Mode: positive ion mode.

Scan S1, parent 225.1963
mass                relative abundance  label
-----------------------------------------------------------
81.0702             1157                C6H9+
93.0700             817                 C7H9+
95.0856             931                 C7H11+
107.0856            1233                C8H11+
119.0857            1368                C9H11+
121.1012            1041                C9H13+
124.1121            1207                C8H14N+
133.1011            685                 C10H13+
138.1277            726                 C9H16N+
151.1122            814                 C10H15O+
161.0963            1178
161.1330            758                 C12H17+
163.1482            978                 C12H19+
180.1749            9999                C12H22N+
193.1227            2861
207.1575            919
208.1697            2281                C13H22NO+
225.1961            918                 C13H25N2O+ (precursor)
Annotation: The ion is C13H25N2O+. Eluted at 8.1 min.

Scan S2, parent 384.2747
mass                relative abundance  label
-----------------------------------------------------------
79.0545             2352                C6H7+
81.0701             2389                C6H9+
91.0543             4838                C7H7+
93.0700             2893                C7H9+
105.0700            5786                C8H9+
117.0699            2629                C9H9+
119.0856            5849                C9H11+
129.0699            2512                C10H9+
131.0857            3110                C10H11+
143.0857            2868                C11H11+
145.1013            4409                C11H13+
147.1169            9999                C11H15+
157.1014            2700                C12H13+
169.1013            3254                C13H13+
171.1170            2929                C13H15+
187.1118            2837                C13H15O+
205.1224            3889                C13H17O2+
299.2008            6376                C20H27O2+
Annotation: Ion C21H38NO5+, likely [M+NH4]+ of C21H34O5; structure open. Eluted at 8.0 min.

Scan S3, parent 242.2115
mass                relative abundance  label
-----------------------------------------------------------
81.0701             4226                C6H9+
83.0857             5151                C6H11+
93.0702             1102                C7H9+
95.0856             9999                C7H11+
97.1013             4274                C7H13+
107.0856            2068                C8H11+
109.1013            7289                C8H13+
111.0805            1261                C7H11O+
121.1011            915                 C9H13+
123.1169            3669                C9H15+
133.1010            1642                C10H13+
147.1167            942                 C11H15+
179.1794            3154                C13H23+
189.1640            4360                C14H21+
197.1893            996                 C13H25O+
207.1742            1634                C14H23O+
225.1845            2453                C14H25O2+
242.2118            3388                C14H28NO2+ (precursor)
Annotation: The ion is C14H28NO2+. Eluted at 8.3 min.

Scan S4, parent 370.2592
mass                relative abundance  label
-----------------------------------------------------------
79.0545             4909                C6H7+
81.0701             7084                C6H9+
87.0443             5859                C4H7O2+
91.0544             7538                C7H7+
93.0699             6323                C7H9+
95.0856             6083                C7H11+
99.0442             9999                C5H7O2+
105.0700            5458                C8H9+
117.0700            7587                C9H9+
119.0856            6962                C9H11+
129.0700            4428                C10H9+
131.0856            8637                C10H11+
133.1013            6567                C10H13+
139.0755            6987                C8H11O2+
143.0857            4497                C11H11+
145.1013            5703                C11H13+
183.1170            4055                C14H15+
187.1483            5375                C14H19+
Annotation: The ion is C20H36NO5+. Eluted at 8.0 min.

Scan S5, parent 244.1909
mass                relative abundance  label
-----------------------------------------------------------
81.0701             646                 C6H9+
83.0857             756                 C6H11+
93.0700             682                 C7H9+
95.0856             381
97.0649             367
107.0856            553                 C8H11+
109.1012            254
111.0805            354
121.1012            485                 C9H13+
135.1168            307
149.1326            2929                C11H17+
159.1169            591                 C12H15+
166.1591            2212                C11H20N+
167.1431            1373                C11H19O+
177.1275            427                 C12H17O+
184.1696            502                 C11H22NO+
194.1540            1283                C12H20NO+
212.1646            9999                C12H22NO2+
Annotation: The ion is C13H26NO3+. Likely class: Fatty Acyls. Eluted at 8.1 min.

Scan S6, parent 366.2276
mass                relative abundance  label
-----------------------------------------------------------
81.0701             3395                C6H9+
85.0286             9999                C4H5O2+
93.0699             2167                C7H9+
99.0806             2609                C6H11O+
107.0856            2625                C8H11+
109.1011            2197                C8H13+
115.0754            4462                C6H11O2+
117.0912            2712                C6H13O2+
121.1012            2440                C9H13+
149.0958            2089                C10H13O+
157.1223            5711                C9H17O2+
289.1796            2992                C18H25O3+
313.1795            2126                C20H25O3+
331.1536            2689
331.1907            4193                C20H27O4+
343.1123            3358
349.1699            2560
349.2007            3029                C20H29O5+
Annotation: Ion C20H32NO5+, likely [M+NH4]+ of C20H28O5; structure open. Eluted at 8.2 min.

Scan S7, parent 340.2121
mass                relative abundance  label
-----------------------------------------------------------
105.0700            1107                C8H9+
107.0856            1990                C8H11+
119.0857            1860                C9H11+
125.0961            1207                C8H13O+
133.1013            3635                C10H13+
145.1012            1197                C11H13+
149.0963            1224                C10H13O+
157.1014            1401                C12H13+
159.1172            2151                C12H15+
161.0963            9999                C11H13O+
175.1120            2854                C12H15O+
179.1070            1207                C11H15O2+
185.1327            2756                C14H17+
187.1119            2744                C13H15O+
203.1432            1941                C14H19O+
227.1431            1648                C16H19O+
245.1540            1474                C16H21O2+
263.1643            5004                C16H23O3+
Annotation: The ion is C18H30NO5+. Eluted at 8.5 min.

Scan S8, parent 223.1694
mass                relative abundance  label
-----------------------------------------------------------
83.0857             4668                C6H11+
85.0650             2612                C5H9O+
95.0856             1503                C7H11+
107.0856            2549                C8H11+
109.1013            1539                C8H13+
119.0857            2322                C9H11+
121.1013            7533                C9H13+
123.0805            4311                C8H11O+
135.1168            1388                C10H15+
137.0962            1582                C9H13O+
145.1014            1904                C11H13+
147.1170            2763                C11H15+
163.1119            2351                C11H15O+
167.1068            2502                C10H15O2+
181.1225            4384                C11H17O2+
193.1588            3078                C13H21O+
205.1589            6371                C14H21O+
223.1693            9999                C14H23O2+ (precursor)
Annotation: The ion is C14H23O2+. Eluted at 8.2 min.

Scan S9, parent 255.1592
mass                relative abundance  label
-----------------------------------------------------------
95.0857             576                 C7H11+
107.0856            332
109.1013            1759                C8H13+
111.0805            290
123.1168            260
125.0961            404                 C8H13O+
135.0804            417                 C9H11O+
137.0962            693                 C9H13O+
139.0755            1329                C8H11O2+
149.1327            1220                C11H17+
151.1483            1056                C11H19+
153.0911            244
167.1432            826                 C11H19O+
175.1483            257
191.1434            327
193.1588            361
195.1381            9999                C12H19O2+
255.1602            874                 C14H23O4+ (precursor)
Annotation: The ion is C14H23O4+. Eluted at 8.4 min.

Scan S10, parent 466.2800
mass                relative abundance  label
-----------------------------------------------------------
89.0598             572
107.0492            384
133.0860            550
135.0805            6181                C9H11O+
161.0963            393
179.1068            4948                C11H15O2+
223.1331            9999                C13H19O3+
267.1592            1799                C15H23O4+
311.1859            198
Annotation: The ion is C25H40NO7+. Likely class: Benzene and substituted derivatives. Eluted at 8.2 min.

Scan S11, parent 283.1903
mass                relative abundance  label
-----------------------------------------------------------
83.0857             1102                C6H11+
85.0649             1660                C5H9O+
105.0699            1045                C8H9+
107.0855            716                 C8H11+
111.0805            492                 C7H11O+
119.0856            835                 C9H11+
121.1012            6386                C9H13+
123.0804            808                 C8H11O+
135.1168            806                 C10H15+
145.1013            1935                C11H13+
147.1169            9999                C11H15+
167.1067            1159                C10H15O2+
181.1224            1095                C11H17O2+
187.1482            1388                C14H19+
193.1587            765                 C13H21O+
205.1588            4709                C14H21O+
223.1694            7231                C14H23O2+
283.1906            1226                C16H27O4+ (precursor)
Annotation: The ion is C16H27O4+. Eluted at 8.2 min.

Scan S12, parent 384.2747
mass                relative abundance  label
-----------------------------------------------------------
79.0545             6391                C6H7+
81.0701             7968                C6H9+
91.0543             8671                C7H7+
93.0700             9818                C7H9+
105.0700            8222                C8H9+
107.0856            6176                C8H11+
113.0598            5595                C6H9O2+
117.0699            6240                C9H9+
119.0856            9071                C9H11+
131.0857            6576                C10H11+
133.1012            4995                C10H13+
145.1012            7397                C11H13+
147.1170            9999                C11H15+
149.1327            5078                C11H17+
159.1171            5263                C12H15+
169.1012            5717                C13H13+
205.1225            6454                C13H17O2+
299.2002            5537                C20H27O2+
Annotation: The ion is C21H38NO5+. Eluted at 8.5 min.

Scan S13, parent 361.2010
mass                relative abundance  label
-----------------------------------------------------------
99.0441             762                 C5H7O2+
127.0390            9999                C6H7O3+
135.0807            247
149.0599            475                 C9H9O2+
159.1168            778                 C12H15+
177.0548            247
199.1116            252
203.1065            396
213.0912            271
227.1069            336
255.1017            514
269.1537            1505                C18H21O2+
273.1121            1205                C16H17O4+
287.1283            249
311.1644            654                 C20H23O3+
329.1750            2019                C20H25O4+
343.1910            288
361.2009            6943                C21H29O5+ (precursor)
Annotation: The ion is C21H29O5+. Eluted at 8.4 min.

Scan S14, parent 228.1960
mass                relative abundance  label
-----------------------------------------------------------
81.0700             3921                C6H9+
83.0857             2890                C6H11+
93.0699             1029                C7H9+
95.0857             9999                C7H11+
97.0646             1399                C6H9O+
97.1012             2737                C7H13+
109.1013            4760                C8H13+
111.0806            1144                C7H11O+
119.0855            1830                C9H11+
123.1165            1158                C9H15+
133.1012            2323                C10H13+
135.1165            1134                C10H15+
137.0963            1042
169.1583            1147                C11H21O+
175.1482            5229                C13H19+
193.1587            2312                C13H21O+
211.1701            1372                C13H23O2+
228.1961            5497                C13H26NO2+ (precursor)
Annotation: The ion is C13H26NO2+. Likely class: Fatty Acyls. Eluted at 8.4 min.

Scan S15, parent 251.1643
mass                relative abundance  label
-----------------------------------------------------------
93.0700             2125                C7H9+
95.0856             5439                C7H11+
97.0286             2422                C5H5O2+
107.0856            3794                C8H11+
109.1013            3025                C8H13+
111.0442            5317                C6H7O2+
121.1013            3330                C9H13+
123.0805            2817                C8H11O+
125.0598            4233                C7H9O2+
135.1169            2101                C10H15+
145.1013            2541                C11H13+
149.0600            2812                C9H9O2+
149.0964            2116                C10H13O+
177.1640            5458                C13H21+
187.1482            4194                C14H19+
205.1589            9999                C14H21O+
223.1695            9921                C14H23O2+
251.1636            3359                C15H23O3+ (precursor)
Annotation: The ion is C15H23O3+. Eluted at 8.5 min.

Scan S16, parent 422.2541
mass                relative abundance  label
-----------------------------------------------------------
89.0599             218
107.0492            449                 C7H7O+
135.0806            7070                C9H11O+
161.0963            241
179.1069            4606                C11H15O2+
223.1332            9999                C13H19O3+
267.1591            309
Annotation: The ion is C23H36NO6+. Likely class: Benzene and substituted derivatives. Eluted at 8.1 min.

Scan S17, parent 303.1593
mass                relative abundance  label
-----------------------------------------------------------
85.0287             1329                C4H5O2+
105.0700            1241                C8H9+
107.0856            2046                C8H11+
123.0805            1208                C8H11O+
125.0963            1360                C8H13O+
145.1014            1671                C11H13+
149.0962            1173                C10H13O+
151.0752            1304                C9H11O2+
173.0962            1965                C12H13O+
175.1120            1067                C12H15O+
187.1119            1285                C13H15O+
205.1220            1672                C13H17O2+
211.1483            1106                C16H19+
243.0978            1167
243.1377            2228                C16H19O2+
257.1531            1072                C17H21O2+
285.1487            1673                C18H21O3+
303.1591            9999                C18H23O4+ (precursor)
Annotation: The ion is C18H23O4+. Eluted at 8.0 min.

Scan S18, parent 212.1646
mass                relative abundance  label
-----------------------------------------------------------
81.0701             2485                C6H9+
83.0858             3791                C6H11+
93.0700             2729                C7H9+
95.0856             1439                C7H11+
97.0649             1288                C6H9O+
100.0759            911                 C5H10NO+
107.0856            2322                C8H11+
109.1012            844                 C8H13+
111.0805            1343                C7H11O+
114.0914            799                 C6H12NO+
121.1013            1400                C9H13+
149.1327            6596                C11H17+
159.1172            987                 C12H15+
166.1593            9643                C11H20N+
167.1430            2368                C11H19O+
184.1698            1371                C11H22NO+
194.1539            1827                C12H20NO+
212.1647            9999                C12H22NO2+ (precursor)
Annotation: The ion is C12H22NO2+. Eluted at 8.1 min.

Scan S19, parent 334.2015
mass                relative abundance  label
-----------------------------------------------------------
83.0857             576                 C6H11+
93.0700             375
107.0495            495                 C7H7O+
107.0856            967                 C8H11+
109.1012            406                 C8H13+
111.0804            365
125.0962            1110                C8H13O+
129.0912            825                 C7H13O2+
133.1014            516                 C10H13+
135.0806            9999                C9H11O+
137.0962            411                 C9H13O+
151.1120            544                 C10H15O+
179.1069            1000                C11H15O2+
189.1124            382
193.1222            364
221.1174            633                 C13H17O3+
257.0945            651
317.1758            594                 C19H25O4+
Annotation: The ion is C19H28NO4+. Eluted at 8.1 min.

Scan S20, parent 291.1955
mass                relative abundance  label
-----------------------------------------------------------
93.0701             916                 C7H9+
95.0858             941                 C7H11+
107.0857            597                 C8H11+
111.0806            4765                C7H11O+
123.0805            1288                C8H11O+
133.1012            839                 C10H13+
135.0804            859                 C9H11O+
145.1014            748                 C11H13+
151.0755            9999                C9H11O2+
161.0965            732                 C11H13O+
179.1068            872                 C11H15O2+
189.1275            3469                C13H17O+
197.1172            1781                C11H17O3+
207.1381            8525                C13H19O2+
217.1228            681                 C14H17O2+
231.1380            653                 C15H19O2+
273.1848            986                 C18H25O2+
291.1955            5292                C18H27O3+ (precursor)
Annotation: The ion is C18H27O3+. Eluted at 8.3 min.

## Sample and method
Source given for the study: Ocean Environmental Samples
Acquired on: Q Exactive
This injection: method: Q Exactive
Study: 220420 EcoHABMBARI0421 EnvMetabOrbi
MassIVE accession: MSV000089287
